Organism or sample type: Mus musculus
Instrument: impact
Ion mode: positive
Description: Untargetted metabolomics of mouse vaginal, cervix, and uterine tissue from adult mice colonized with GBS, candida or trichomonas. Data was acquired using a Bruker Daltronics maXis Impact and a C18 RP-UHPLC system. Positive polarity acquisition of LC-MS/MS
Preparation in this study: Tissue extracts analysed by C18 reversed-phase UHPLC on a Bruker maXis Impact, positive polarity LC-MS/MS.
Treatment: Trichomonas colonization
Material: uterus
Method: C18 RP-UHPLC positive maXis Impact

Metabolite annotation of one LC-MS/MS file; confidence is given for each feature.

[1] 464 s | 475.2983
86.0970 / 3
147.1179 / 3
184.0738 / 4
251.0483 / 99 "C12H12O4P+"
252.0515 / 16
269.0559 / 2
307.1113 / 100 "C16H20O4P+ (C12H24 lost)"
308.1148 / 13
309.1110 / 2
363.1736 / 87 "C20H28O4P+ (C8H16 lost)"
364.1782 / 20
365.1762 / 3
419.2362 / 10 "C24H36O4P+ (C4H8 lost)"
Result: Likely formula C28H43O4P ([M+H]+, ion C28H44O4P+). Likely class: Organic phosphoric acids and derivatives. Confidence 0.90.
Ranked candidates for C28H43O4P [M+H]+: bis(2,4-ditert-butylphenyl) hydrogen phosphate, CC(C)(C)c1ccc(OP(=O)(O)Oc2ccc(C(C)(C)C)cc2C(C)(C)C)c(C(C)(C)C)c1: 0.30 | bis(2,6-ditert-butylphenyl) hydrogen phosphate, CC(C)(C)c1cccc(C(C)(C)C)c1OP(=O)(O)Oc1c(C(C)(C)C)cccc1C(C)(C)C: 0.07 | CC(C)(C)CC(C)(C)c1ccc(OP(=O)(O)Oc2ccc(C(C)(C)CC(C)(C)C)cc2)cc1: 0.04 | bis(3,5-ditert-butylphenyl) hydrogen phosphate, CC(C)(C)c1cc(OP(=O)(O)Oc2cc(C(C)(C)C)cc(C(C)(C)C)c2)cc(C(C)(C)C)c1: 0.03 | not listed: 0.56

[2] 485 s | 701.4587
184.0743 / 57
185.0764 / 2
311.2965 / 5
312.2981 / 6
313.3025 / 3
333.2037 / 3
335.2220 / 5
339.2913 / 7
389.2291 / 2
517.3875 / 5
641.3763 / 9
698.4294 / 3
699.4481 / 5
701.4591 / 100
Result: Not annotated.

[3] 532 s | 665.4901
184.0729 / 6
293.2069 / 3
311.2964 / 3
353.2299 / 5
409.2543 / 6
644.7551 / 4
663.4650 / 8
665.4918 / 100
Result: Not annotated.

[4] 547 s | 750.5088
184.0728 / 83 "C9H12O4+•"
185.0753 / 8
361.2729 / 5
385.2652 / 4
607.4949 / 4
694.5099 / 5
746.8047 / 4
747.4881 / 19
748.5600 / 6
750.5067 / 100 "C42H73NO8P+ precursor"
Result: [M+H]+ of PC 34:6, C42H72NO8P (rule-based lipid annotation).

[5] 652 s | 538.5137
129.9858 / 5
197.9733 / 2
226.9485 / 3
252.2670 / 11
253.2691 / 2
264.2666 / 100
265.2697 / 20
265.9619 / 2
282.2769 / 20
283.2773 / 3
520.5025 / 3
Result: No annotation.

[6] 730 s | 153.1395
96.0810 / 10 "C6H10N+ (C3H7N lost)"
98.0848 / 8
111.0928 / 4 "C6H11N2+ (C3H6 lost)"
125.1081 / 9 "C7H13N2+ (C2H4 lost)"
153.1395 / 100 "C9H17N2+ precursor"
Result: Composition C9H17N2+; not identified further. Likely class: Azepanes. Confidence 1.00.
